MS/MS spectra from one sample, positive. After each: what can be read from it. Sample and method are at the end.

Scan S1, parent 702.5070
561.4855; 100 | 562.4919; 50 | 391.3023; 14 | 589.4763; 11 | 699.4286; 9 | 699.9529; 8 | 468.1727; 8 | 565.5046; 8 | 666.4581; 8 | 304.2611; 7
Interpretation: Level 3: PE 33:2 | C38H72NO8P | [M+H]+. Eluted at 499 s.
Peak formulas, by exact mass: 561.4855 C36H65O4+; 589.4763 C37H66O3P+

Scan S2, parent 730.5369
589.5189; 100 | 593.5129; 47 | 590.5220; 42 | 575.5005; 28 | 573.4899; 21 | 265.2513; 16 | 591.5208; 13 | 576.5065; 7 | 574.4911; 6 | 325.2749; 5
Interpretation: Fragments are those of a phosphatidylethanolamine. Mass fits PE 35:2, C40H76NO8P, as [M+H]+. Only the total of carbons and double bonds is known. Eluted at 544 s.
Peak formulas, by exact mass: 265.2513 C18H33O+; 325.2749 C20H37O3+; 573.4899 C37H65O4+; 575.5005 C37H67O4+; 589.5189 C38H69O4+; 593.5129 C37H69O5+

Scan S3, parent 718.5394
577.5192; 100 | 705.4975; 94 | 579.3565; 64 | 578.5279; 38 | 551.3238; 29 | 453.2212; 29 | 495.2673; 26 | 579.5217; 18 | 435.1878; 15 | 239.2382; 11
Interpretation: Fragments are those of a phosphatidylethanolamine. Mass fits PE 34:1, C39H76NO8P, as [M+H]+. Eluted at 679 s.
Peak formulas, by exact mass: 577.5192 C37H69O4+; 578.5279 C33H73NO4P+

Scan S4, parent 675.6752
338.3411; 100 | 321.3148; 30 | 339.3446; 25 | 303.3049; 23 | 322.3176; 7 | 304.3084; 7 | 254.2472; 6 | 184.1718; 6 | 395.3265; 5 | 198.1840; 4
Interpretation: The ion is C44H87N2O2+. Another ion of the same compound would help confirm this. Estimated probability 0.93. Eluted at 555 s.
Peak formulas, by exact mass: 254.2472 C16H32NO+; 303.3049 C22H39+; 321.3148 C22H41O+; 338.3411 C22H44NO+

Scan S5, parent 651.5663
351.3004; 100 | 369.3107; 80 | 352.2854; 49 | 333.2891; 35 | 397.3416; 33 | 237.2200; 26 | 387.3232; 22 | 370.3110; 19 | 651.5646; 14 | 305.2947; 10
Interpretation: Ion C39H75N2O5+, likely [M+H]+ of C39H74N2O5; structure open. Estimated probability 0.97. Eluted at 497 s.
Possible structures for C39H74N2O5 [M+H]+ (probability): CCCCCCCCC=CCCCCCCCC(=O)OC(CCCCCCCCCCCCC)CC(=O)NC(CCCN)C(=O)O (in silico): 8%; CCCCCCCCC=CCCCCCCCC(=O)OC(CCCCCCCC)CCCCCCC(=O)NC(CCCN)C(=O)O: 7%; not listed: 85%
Peak formulas, by exact mass: 237.2200 C16H29O+; 305.2947 C20H37N2+; 333.2891 C21H37N2O+; 351.3004 C21H39N2O2+; 352.2854 C21H38NO3+; 369.3107 C21H41N2O3+; 387.3232 C21H43N2O4+; 397.3416 C23H45N2O3+; 651.5646 C39H75N2O5+ (precursor)

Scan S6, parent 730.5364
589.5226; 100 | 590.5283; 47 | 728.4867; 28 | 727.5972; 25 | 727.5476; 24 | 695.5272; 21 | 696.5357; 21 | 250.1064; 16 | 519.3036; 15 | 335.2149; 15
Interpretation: [M+H]+ of PE 35:2, C40H76NO8P (rule-based lipid annotation). Eluted at 650 s.
Peak formulas, by exact mass: 250.1064 C13H16NO4+; 695.5272 C40H74NO6P+•

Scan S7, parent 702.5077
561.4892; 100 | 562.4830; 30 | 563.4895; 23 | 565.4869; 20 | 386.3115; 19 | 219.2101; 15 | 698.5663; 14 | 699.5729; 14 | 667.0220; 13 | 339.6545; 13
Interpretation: Level 3: PE 33:2 | C38H72NO8P | [M+H]+. Eluted at 469 s.
Peak formulas, by exact mass: 219.2101 C16H27+; 561.4892 C36H65O4+; 562.4830 C35H64NO4+

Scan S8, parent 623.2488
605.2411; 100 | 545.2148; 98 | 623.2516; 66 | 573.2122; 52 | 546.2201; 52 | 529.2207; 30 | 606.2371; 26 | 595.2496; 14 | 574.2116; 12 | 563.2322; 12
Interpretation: Ion C35H35N4O7+, likely [M+H]+ of C35H34N4O7; structure open. Estimated probability 0.94. Eluted at 448 s.
Peak formulas, by exact mass: 545.2148 C30H31N3O7+•; 573.2122 C34H29N4O5+ (loss of CH6O2); 605.2411 C35H33N4O6+ (loss of H2O); 623.2516 C35H35N4O7+ (precursor)

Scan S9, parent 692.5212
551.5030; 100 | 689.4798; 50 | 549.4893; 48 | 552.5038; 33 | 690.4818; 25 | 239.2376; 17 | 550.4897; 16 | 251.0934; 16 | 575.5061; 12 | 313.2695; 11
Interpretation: Level 3: PE 32:0 | C37H74NO8P | [M+H]+. Eluted at 582 s.
Peak formulas, by exact mass: 239.2376 C16H31O+; 549.4893 C35H65O4+; 551.5030 C35H67O4+

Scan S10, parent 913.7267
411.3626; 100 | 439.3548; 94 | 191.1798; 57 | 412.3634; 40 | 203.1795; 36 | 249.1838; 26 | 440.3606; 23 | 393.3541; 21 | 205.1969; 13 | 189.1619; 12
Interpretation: The ion is C60H97O6+. Estimated probability 0.96. Eluted at 473 s.
Peak formulas, by exact mass: 191.1798 C14H23+; 203.1795 C15H23+; 249.1838 C16H25O2+; 411.3626 C29H47O+; 439.3548 C30H47O2+

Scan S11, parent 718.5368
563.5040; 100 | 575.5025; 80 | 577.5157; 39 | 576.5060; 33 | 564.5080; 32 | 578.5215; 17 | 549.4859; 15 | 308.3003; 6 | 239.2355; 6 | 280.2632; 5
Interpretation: Level 3: PE 34:1 | C39H76NO8P | [M+H]+. Eluted at 579 s.
Peak formulas, by exact mass: 280.2632 C18H34NO+; 549.4859 C35H65O4+; 563.5040 C36H67O4+; 575.5025 C37H67O4+; 577.5157 C37H69O4+

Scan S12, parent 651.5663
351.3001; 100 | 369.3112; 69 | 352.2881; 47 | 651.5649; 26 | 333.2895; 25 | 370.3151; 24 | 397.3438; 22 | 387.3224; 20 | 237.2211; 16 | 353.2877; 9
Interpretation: Ion C39H75N2O5+, likely [M+H]+ of C39H74N2O5; structure open. Likely class: Carboxylic acids and derivatives. Estimated probability 0.99. Eluted at 519 s.
Possible structures for C39H74N2O5 [M+H]+ (probability): CCCCCCCCC=CCCCCCCCC(=O)OC(CCCCCCCCCCCCC)CC(=O)NC(CCCN)C(=O)O (in silico): 8%; CCCCCCCCC=CCCCCCCCC(=O)OC(CCCCCCCC)CCCCCCC(=O)NC(CCCN)C(=O)O: 7%; not listed: 85%
Peak formulas, by exact mass: 237.2211 C16H29O+; 333.2895 C21H37N2O+; 351.3001 C21H39N2O2+; 352.2881 C24H36N2+•; 369.3112 C21H41N2O3+; 387.3224 C21H43N2O4+; 397.3438 C23H45N2O3+; 651.5649 C39H75N2O5+ (precursor)

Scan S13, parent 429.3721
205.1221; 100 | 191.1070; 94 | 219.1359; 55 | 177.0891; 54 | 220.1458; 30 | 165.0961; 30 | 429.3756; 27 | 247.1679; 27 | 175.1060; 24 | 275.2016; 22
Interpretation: The ion is C29H49O2+. Estimated probability 0.92. Eluted at 603 s.
Peak formulas, by exact mass: 191.1070 C12H15O2+; 205.1221 C13H17O2+; 220.1458 C14H20O2+•; 247.1679 C16H23O2+; 275.2016 C18H27O2+; 429.3756 C29H49O2+ (precursor)

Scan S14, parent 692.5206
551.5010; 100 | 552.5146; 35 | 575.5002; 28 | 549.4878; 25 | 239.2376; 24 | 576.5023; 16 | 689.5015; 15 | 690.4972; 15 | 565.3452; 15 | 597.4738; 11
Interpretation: Fragments are those of a phosphatidylethanolamine. Mass fits PE 32:0, C37H74NO8P, as [M+H]+. Eluted at 618 s.
Peak formulas, by exact mass: 239.2376 C16H31O+; 549.4878 C35H65O4+; 551.5010 C35H67O4+

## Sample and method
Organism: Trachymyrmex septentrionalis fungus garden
Mass spectrometer: maXis
Sample metadata: extract: dichloromethane/methanol; method: C18 reversed phase, ESI, maXis Q-TOF; material: fungus garden
Data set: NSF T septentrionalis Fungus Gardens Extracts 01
